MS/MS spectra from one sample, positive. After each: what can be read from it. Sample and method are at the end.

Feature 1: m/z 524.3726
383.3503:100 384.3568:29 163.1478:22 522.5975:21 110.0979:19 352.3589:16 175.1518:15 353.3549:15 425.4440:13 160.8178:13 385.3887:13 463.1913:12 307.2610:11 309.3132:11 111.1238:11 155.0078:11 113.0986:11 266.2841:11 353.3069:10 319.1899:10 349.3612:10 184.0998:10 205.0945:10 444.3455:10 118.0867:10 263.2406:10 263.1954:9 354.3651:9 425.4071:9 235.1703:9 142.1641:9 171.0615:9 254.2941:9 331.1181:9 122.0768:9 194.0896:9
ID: Main product ions: 383.3503 C24H47O3+, 352.3589 C23H46NO+, 309.3132 C21H41O+, 163.1478 C12H19+. LPE 21:0, C26H54NO7P, [M+H]+; lysophosphatidylethanolamine by its class-specific fragments. tR 7.8 min.

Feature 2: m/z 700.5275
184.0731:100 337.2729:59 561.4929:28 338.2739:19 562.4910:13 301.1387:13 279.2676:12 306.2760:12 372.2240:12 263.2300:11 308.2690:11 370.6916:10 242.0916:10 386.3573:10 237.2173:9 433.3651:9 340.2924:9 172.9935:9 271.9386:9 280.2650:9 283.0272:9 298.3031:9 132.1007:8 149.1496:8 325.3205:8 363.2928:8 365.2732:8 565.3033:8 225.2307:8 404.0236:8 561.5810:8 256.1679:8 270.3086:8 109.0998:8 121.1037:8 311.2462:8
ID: Peaks explained: 337.2729 C21H37O3+, 301.1387 C11H26O7P+, 184.0731 C5H15NO4P+. Tentative composition C39H75NO7P+. Likely class: Glycerophospholipids. tR 8.8 min.

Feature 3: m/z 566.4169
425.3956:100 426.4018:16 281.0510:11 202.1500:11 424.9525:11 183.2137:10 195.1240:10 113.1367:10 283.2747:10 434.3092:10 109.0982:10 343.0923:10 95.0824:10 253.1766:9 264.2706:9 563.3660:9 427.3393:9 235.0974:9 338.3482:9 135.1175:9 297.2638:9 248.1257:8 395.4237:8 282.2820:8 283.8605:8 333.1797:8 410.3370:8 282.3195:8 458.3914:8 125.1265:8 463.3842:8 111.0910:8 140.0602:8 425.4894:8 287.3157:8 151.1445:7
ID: Main product ions: 425.3956 C27H53O3+, 235.0974 C13H15O4+, 135.1175 C10H15+. [M+H]+ of LPE 24:0, C29H60NO7P (rule-based lipid annotation). tR 9.1 min.

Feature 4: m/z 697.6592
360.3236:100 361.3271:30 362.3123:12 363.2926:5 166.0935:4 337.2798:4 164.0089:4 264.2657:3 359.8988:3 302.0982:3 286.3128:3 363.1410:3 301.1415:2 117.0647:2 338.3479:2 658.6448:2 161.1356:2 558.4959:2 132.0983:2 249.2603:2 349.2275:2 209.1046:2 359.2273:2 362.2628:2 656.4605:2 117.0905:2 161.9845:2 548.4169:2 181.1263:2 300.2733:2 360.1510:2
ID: Composition C44H86N2NaO2+; not identified further. Another ion of the same compound would help confirm this. tR 9.2 min.

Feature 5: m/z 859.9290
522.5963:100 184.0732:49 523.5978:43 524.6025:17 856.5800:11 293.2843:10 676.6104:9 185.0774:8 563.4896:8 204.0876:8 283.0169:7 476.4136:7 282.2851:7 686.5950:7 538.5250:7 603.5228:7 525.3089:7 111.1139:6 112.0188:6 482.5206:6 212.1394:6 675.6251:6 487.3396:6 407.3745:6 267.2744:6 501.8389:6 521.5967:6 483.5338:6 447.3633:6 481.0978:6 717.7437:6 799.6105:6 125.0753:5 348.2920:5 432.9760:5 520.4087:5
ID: No annotation. tR 9.2 min.

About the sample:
Species named by the depositors: Pseudomonas aeruginosa group
MS platform: maXis
Health: cystic fibrosis
Setting: pH 7
Material: sputum culture in artificial CF medium
Study: WinCF pH Experiments
MassIVE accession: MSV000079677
